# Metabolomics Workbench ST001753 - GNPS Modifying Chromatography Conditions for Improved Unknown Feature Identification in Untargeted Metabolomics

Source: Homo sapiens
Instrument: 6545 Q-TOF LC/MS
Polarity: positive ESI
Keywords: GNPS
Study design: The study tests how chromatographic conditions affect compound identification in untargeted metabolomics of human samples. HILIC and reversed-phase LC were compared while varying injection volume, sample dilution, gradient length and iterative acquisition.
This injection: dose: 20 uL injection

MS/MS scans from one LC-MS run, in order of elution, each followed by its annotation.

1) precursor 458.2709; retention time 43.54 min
strong (>30%): 45.0449 458.2722 [C19H36N7O6+ precursor]
medium (5-30%): 141.1118 215.1394 [C10H19N2O3+] 227.1096 244.1379 359.2005
weak (<5%): 68.0501 [C4H6N+] 70.0638 107.0681 119.0842 135.0793 154.0866 [C8H12NO2+] 185.0877 210.0860 265.1156 [C8H17N4O6+] 324.1577 342.1829 361.0156 416.1030 428.2385 441.7923
Annotation: C19H36N7O6+; most likely C19H35N7O6 as [M+H]+. No structure assigned. Class: Polypeptides.
Ranked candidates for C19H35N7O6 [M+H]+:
- CC(C)C(NC(=O)C1CCCN1C(=O)C(CCCNC(=N)N)NC(=O)C(N)CO)C(=O)O (in silico): 16%
- other: 84%

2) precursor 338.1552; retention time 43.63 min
strong (>30%): 237.0857 [C11H13N2O4+] 254.1120 [C11H16N3O4+] 267.0966 [C12H15N2O5+] 285.1070 [C12H17N2O6+]
medium (5-30%): 69.0698 [C5H9+] 70.0648 [C4H8N+] 110.0594 [C6H8NO+] 113.0708 [C5H9N2O+] 114.0541 [C5H8NO2+] 122.0238 [C6H4NO2+] 159.0743 171.0760 [C7H11N2O3+] 176.1019 [C6H14N3O3+] 193.0979 [C10H13N2O2+] 205.0946 211.1050 238.0881 255.1168 257.1128 [C11H17N2O5+] 303.1185 [C12H19N2O7+]
weak (<5%): 96.0430 97.0266
Annotation: C12H24N3O8+; most likely C12H23N3O8 as [M+H]+. No structure assigned.
Ranked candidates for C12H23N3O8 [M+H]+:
- NC(=O)NCCCC(NCC(=O)C(O)C(O)C(O)CO)C(=O)O (in silico): 12%
- NC(=O)NCCCC(NCC1(O)OC(CO)C(O)C1O)C(=O)O (in silico): 3%
- other: 85%

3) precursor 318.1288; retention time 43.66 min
strong (>30%): 190.0968 [C10H12N3O+] 238.1185 [C11H16N3O3+]
medium (5-30%): 81.0337 [C5H5O+] 95.0599 [C5H7N2+] 96.0452 [C5H6NO+] 108.0552 [C5H6N3+] 110.0715 [C5H8N3+] 111.0523 112.0856 122.0712 [C6H8N3+] 124.0859 [C6H10N3+] 156.0759 [C6H10N3O2+] 178.0963 [C9H12N3O+] 191.1011 194.0913 [C9H12N3O2+] 202.0968 [C11H12N3O+] 220.1076 [C11H14N3O2+] 256.1277 [C11H18N3O4+] 270.2771 282.1065 [C12H16N3O5+]
weak (<5%): 161.0694 254.1109
Annotation: C12H20N3O7+; most likely C12H19N3O7 as [M+H]+. No structure assigned. Class: Carboxylic acids and derivatives.
Ranked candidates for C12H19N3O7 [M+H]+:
- <small>D</small>-Fructose-<small>L</small>-histidine, O=C(O)C(Cc1cnc[nH]1)NCC(=O)C(O)C(O)C(O)CO: 20%
- N-(1-Deoxy-1-fructosyl)histidine, O=C(O)C(Cc1c[nH]cn1)NCC1(O)OC(CO)C(O)C1O: 12%
- O=C(O)C(Cc1cnc[nH]1)NCC1(O)OCC(O)C(O)C1O: 5%
- other: 63%

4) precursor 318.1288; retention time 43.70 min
strong (>30%): 190.0970 [C10H12N3O+] 238.1174 [C11H16N3O3+]
medium (5-30%): 81.0337 [C5H5O+] 81.0434 83.0597 [C4H7N2+] 95.0597 [C5H7N2+] 96.0434 [C5H6NO+] 108.0562 [C5H6N3+] 109.0633 [C5H7N3+•] 110.0704 [C5H8N3+] 111.0511 112.0867 [C5H10N3+] 122.0711 [C6H8N3+] 124.0871 [C6H10N3+] 154.0965 [C7H12N3O+] 156.0762 [C6H10N3O2+] 191.0992 202.0974 [C11H12N3O+] 220.1074 [C11H14N3O2+] 256.1288 [C11H18N3O4+] 270.2781 282.1084 [C12H16N3O5+]
Annotation: C12H20N3O7+; most likely C12H19N3O7 as [M+H]+. No structure assigned. Class: Carboxylic acids and derivatives.
Ranked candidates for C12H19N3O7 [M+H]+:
- <small>D</small>-Fructose-<small>L</small>-histidine, O=C(O)C(Cc1cnc[nH]1)NCC(=O)C(O)C(O)C(O)CO: 20%
- N-(1-Deoxy-1-fructosyl)histidine, O=C(O)C(Cc1c[nH]cn1)NCC1(O)OC(CO)C(O)C1O: 12%
- O=C(O)C(Cc1cnc[nH]1)NCC1(O)OCC(O)C(O)C1O: 5%
- other: 63%

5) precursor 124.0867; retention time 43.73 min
strong (>30%): 42.0346 [C2H4N+] 83.0605 [C4H7N2+] 124.0871 [C6H10N3+ precursor]
medium (5-30%): 56.0483 70.0635 97.0759 [C5H9N2+] 107.0583
weak (<5%): 95.0575
Annotation: The ion is C6H10N3+.

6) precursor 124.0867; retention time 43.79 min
strong (>30%): 42.0343 [C2H4N+] 83.0596 [C4H7N2+] 124.0862 [C6H10N3+ precursor]
medium (5-30%): 43.0539 [C3H7+] 56.0492 [C3H6N+] 66.0344 [C4H4N+] 68.0514 95.0584
Annotation: The ion is C6H10N3+.

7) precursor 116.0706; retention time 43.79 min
strong (>30%): 70.0656 [C4H8N+]
medium (5-30%): 41.0391 [C3H5+] 44.0506 46.0646 [C2H8N+] 57.0338 [C3H5O+] 57.0583 68.0483
weak (<5%): 71.0722 71.9274
Annotation: C5H10NO2+; most likely C5H9NO2 as [M+H]+. No structure assigned. Class: Carboxylic acids and derivatives.
Ranked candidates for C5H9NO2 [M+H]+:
- 2-(prop-1-enylamino)acetic acid, CC=CNCC(=O)O: 6%
- Proline, O=C(O)C1CCCN1: 6%
- other: 88%

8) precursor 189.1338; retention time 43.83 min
strong (>30%): 84.0807 [C5H10N+]
medium (5-30%): 56.0498 [C3H6N+] 60.0554 60.0816 86.0977 95.0602 126.1026 [C6H12N3+] 130.0852 144.1131 [C6H14N3O+]
weak (<5%): 99.0930
Annotation: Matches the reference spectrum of Homoarginine. Formula C7H16N4O2, ion [M+H]+, structure N=C(N)NCCCCC(N)C(=O)O. Belongs to Organic acids and derivatives / Carboxylic acids and derivatives.

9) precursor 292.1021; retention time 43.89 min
strong (>30%): 84.0446 [C4H6NO+] 97.0283 [C5H5O2+] 102.0550 [C4H8NO2+] 130.0497 [C5H8NO3+] 142.0487 226.0702 [C10H12NO5+]
medium (5-30%): 69.0323 85.0274 [C4H5O2+] 87.0312 114.0549 [C5H8NO2+] 127.0386 [C6H7O3+] 138.0539 [C7H8NO2+] 160.0604 [C6H10NO4+] 161.0676 162.0536 180.0664 [C9H10NO3+] 208.0614 [C10H10NO4+] 210.0752 [C10H12NO4+] 246.0954 [C10H16NO6+] 256.0795 274.0907 [C11H16NO7+] 292.1034 [C11H18NO8+ precursor]
Annotation: The ion is C11H18NO8+. Class: Carboxylic acids and derivatives.

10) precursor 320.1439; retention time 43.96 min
strong (>30%): 114.0532 159.0743 237.0851
medium (5-30%): 70.0644 [C4H8N+] 82.0282 [C4H4NO+] 96.0618 110.0686 111.0725 113.0698 [C5H9N2O+] 116.0681 119.0853 [C9H11+] 127.0404 130.0978 [C5H12N3O+] 133.0951 162.0920 [C10H12NO+] 190.0966 [C10H12N3O+] 193.0974 [C10H13N2O2+] 223.1048 254.1121 [C11H16N3O4+] 267.0950 285.1078 [C12H17N2O6+] 303.1196 [C12H19N2O7+]
Annotation: The ion is C12H22N3O7+.

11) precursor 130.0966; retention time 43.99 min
strong (>30%): 41.0392 [C3H5+] 43.0547 [C3H7+] 56.0488 [C3H6N+] 70.0653 [C4H8N+] 71.0490 [C4H7O+] 84.0803
medium (5-30%): 43.0184 [C2H3O+] 57.0703 [C4H9+] 60.0573 68.0471 84.0434 [C4H6NO+] 85.0655
Annotation: C5H12N3O+; most likely C5H11N3O as [M+H]+. No structure assigned.
Ranked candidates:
- 4-guanidinobutanal, N=C(N)NCCCC=O as [M+H]+: 34%
- 1-(diaminomethylidene)pyrrolidin-1-ium-2-ol, NC(N)=[N+]1CCCC1O as [M+H]+: 11%
- other: 55%

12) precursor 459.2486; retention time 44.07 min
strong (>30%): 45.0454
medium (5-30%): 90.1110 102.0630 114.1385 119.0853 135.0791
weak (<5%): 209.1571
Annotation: Unassigned.

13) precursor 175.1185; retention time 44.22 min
strong (>30%): 70.0654 [C4H8N+]
medium (5-30%): 60.0557 116.0707 [C5H10NO2+] 130.0978 [C5H12N3O+]
weak (<5%): 175.1179 [C6H15N4O2+ precursor]
Annotation: Level 2: Arginine | C6H14N4O2 | [M+H]+ | NC(=N)NCCCC(N)C(=O)O. Belongs to Carboxylic acids and derivatives.

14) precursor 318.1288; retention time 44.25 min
strong (>30%): 95.0602 [C5H7N2+] 190.0966 [C10H12N3O+] 238.1154
medium (5-30%): 58.0660 [C3H8N+] 81.0385 85.0264 110.0711 [C5H8N3+] 111.0532 112.0864 [C5H10N3+] 122.0633 124.0878 144.0639 154.0961 156.0758 [C6H10N3O2+] 174.1006 194.0928 [C9H12N3O2+] 202.0966 [C11H12N3O+] 220.1074 [C11H14N3O2+] 254.1131 [C11H16N3O4+] 256.1288 [C11H18N3O4+] 270.2782 282.1056
Annotation: C12H20N3O7+; most likely C12H19N3O7 as [M+H]+. No structure assigned. Class: Carboxylic acids and derivatives.
Ranked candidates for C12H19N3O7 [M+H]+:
- <small>D</small>-Fructose-<small>L</small>-histidine, O=C(O)C(Cc1cnc[nH]1)NCC(=O)C(O)C(O)C(O)CO: 20%
- N-(1-Deoxy-1-fructosyl)histidine, O=C(O)C(Cc1c[nH]cn1)NCC1(O)OC(CO)C(O)C1O: 12%
- O=C(O)C(Cc1cnc[nH]1)NCC1(O)OCC(O)C(O)C1O: 5%
- other: 63%

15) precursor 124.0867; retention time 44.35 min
strong (>30%): 42.0343 [C2H4N+] 83.0608 [C4H7N2+] 124.0873 [C6H10N3+ precursor]
medium (5-30%): 44.0501 [C2H6N+] 68.0506 107.0583 109.0499
weak (<5%): 97.0764 [C5H9N2+]
Annotation: The ion is C6H10N3+.

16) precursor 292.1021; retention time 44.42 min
strong (>30%): 84.0445 [C4H6NO+] 97.0285 [C5H5O2+] 114.0547 [C5H8NO2+] 130.0501 [C5H8NO3+] 148.0596 [C5H10NO4+] 208.0614 [C10H10NO4+] 226.0698 [C10H12NO5+] 246.0954 [C10H16NO6+]
medium (5-30%): 45.0344 [C2H5O+] 69.0328 [C4H5O+] 81.0339 [C5H5O+] 85.0280 [C4H5O2+] 102.0554 [C4H8NO2+] 126.0538 127.0378 136.0744 142.0502 [C6H8NO3+] 160.0580 161.0687 180.0631 238.0719 [C11H12NO5+] 274.0911 [C11H16NO7+]
Annotation: The ion is C11H18NO8+. Class: Carboxylic acids and derivatives.

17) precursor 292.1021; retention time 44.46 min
strong (>30%): 84.0444 [C4H6NO+] 97.0280 [C5H5O2+] 102.0547 [C4H8NO2+] 130.0495 [C5H8NO3+] 142.0491 [C6H8NO3+] 208.0592 [C10H10NO4+] 226.0694 [C10H12NO5+] 246.0956 [C10H16NO6+]
medium (5-30%): 69.0333 [C4H5O+] 81.0324 85.0288 [C4H5O2+] 87.0306 96.0449 [C5H6NO+] 114.0548 [C5H8NO2+] 143.0566 148.0612 [C5H10NO4+] 160.0601 [C6H10NO4+] 161.0684 180.0658 [C9H10NO3+] 210.0730 274.0902 [C11H16NO7+] 292.1010 [C11H18NO8+ precursor]
Annotation: The ion is C11H18NO8+. Class: Carboxylic acids and derivatives.

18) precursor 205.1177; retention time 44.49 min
strong (>30%): 60.0808 [C3H10N+] 72.0814 [C4H10N+] 100.0758 [C5H10NO+] 128.0704 [C6H10NO2+] 130.1228 [C7H16NO+]
medium (5-30%): 56.0490 [C3H6N+] 70.0646 [C4H8N+] 71.0488 [C4H7O+] 73.0851 82.0654 [C5H8N+] 83.0495 [C5H7O+] 110.0591 [C6H8NO+] 143.1528 146.0812 [C6H12NO3+] 160.0613 [C6H10NO4+]
weak (<5%): 132.0639
Annotation: C8H17N2O4+; most likely C8H16N2O4 as [M+H]+. No structure assigned. Class: Carboxylic acids and derivatives.

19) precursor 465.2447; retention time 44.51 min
strong (>30%): 120.0810 [C8H10N+] 465.2448 [C21H33N6O6+ precursor]
medium (5-30%): 45.0455 84.0799 [C5H10N+] 129.1007 130.0836 131.0706 [C6H11O3+] 147.1116 159.0321 [C9H5NO2+•] 164.0697 [C9H10NO2+] 172.0714 [C6H10N3O3+] 291.1383 294.1787 319.1390 [C15H19N4O4+] 323.9958 351.1567 351.2065 [C20H25N5O+•] 351.9200 376.2253 431.1913 448.2156 449.2129 [C20H29N6O6+]
Annotation: C21H33N6O6+; most likely C21H32N6O6 as [M+H]+. No structure assigned. Class: Polypeptides.
Ranked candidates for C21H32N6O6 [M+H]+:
- NCCCCC(NC(=O)C(Cc1ccccc1)NC(=O)CNC(=O)C(N)CC(N)=O)C(=O)O (in silico): 21%
- other: 79%

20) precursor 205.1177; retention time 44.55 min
strong (>30%): 72.0812 [C4H10N+]
medium (5-30%): 55.0545 [C4H7+] 56.0500 [C3H6N+] 60.0808 [C3H10N+] 83.0481 [C5H7O+] 100.0749 [C5H10NO+] 128.0701 [C6H10NO2+] 130.1219 [C7H16NO+] 146.0804 [C6H12NO3+]
Annotation: C8H17N2O4+; most likely C8H16N2O4 as [M+H]+. No structure assigned. Class: Carboxylic acids and derivatives.

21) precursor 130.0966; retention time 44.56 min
strong (>30%): 41.0390 [C3H5+] 43.0545 [C3H7+] 60.0558 70.0651 [C4H8N+] 71.0492 [C4H7O+]
medium (5-30%): 56.0485 [C3H6N+] 57.0708 [C4H9+] 72.9390 74.0963 [C4H12N+] 84.0445 [C4H6NO+] 84.0807 99.9829 130.0958
weak (<5%): 67.0527
Annotation: C5H12N3O+; most likely C5H11N3O as [M+H]+. No structure assigned.
Ranked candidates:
- 4-guanidinobutanal, N=C(N)NCCCC=O as [M+H]+: 34%
- 1-(diaminomethylidene)pyrrolidin-1-ium-2-ol, NC(N)=[N+]1CCCC1O as [M+H]+: 11%
- other: 55%

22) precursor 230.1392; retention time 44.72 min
strong (>30%): 230.1391 [C12H16N5+ precursor]
medium (5-30%): 82.0657 [C5H8N+] 107.0588 124.0873 [C6H10N3+] 172.0862 [C10H10N3+] 189.1123 [C10H13N4+]
weak (<5%): 42.0329 [C2H4N+] 56.0486 [C3H6N+] 83.0582 98.9749 148.0874 [C8H10N3+] 149.0813 [C7H9N4+]
Annotation: The ion is C12H16N5+. Class: Diazines.

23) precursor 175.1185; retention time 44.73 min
strong (>30%): 70.0653 [C4H8N+]
medium (5-30%): 60.0558 116.0706 [C5H10NO2+] 130.0969 [C5H12N3O+]
Annotation: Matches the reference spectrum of Arginine. Formula C6H14N4O2, ion [M+H]+, structure N=C(N)NCCCC(N)C(=O)O. Class: Organic acids and derivatives > Carboxylic acids and derivatives.

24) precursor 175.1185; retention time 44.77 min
strong (>30%): 60.0560 70.0653 [C4H8N+]
medium (5-30%): 72.0807 [C4H10N+] 116.0702 [C5H10NO2+] 130.0974 [C5H12N3O+]
Annotation: Arginine, C6H14N4O2, [M+H]+, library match (level 2). SMILES N=C(N)NCCCC(N)C(=O)O. (Organic acids and derivatives > Carboxylic acids and derivatives)

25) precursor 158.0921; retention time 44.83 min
strong (>30%): 70.0649 [C4H8N+]
medium (5-30%): 53.0382 [C4H5+] 73.0647 [C4H9O+] 77.0378 112.0873 [C5H10N3+] 158.0896
weak (<5%): 115.0571
Annotation: C6H12N3O2+; most likely C6H11N3O2 as [M+H]+. No structure assigned. Class: Carboxylic acids and derivatives.
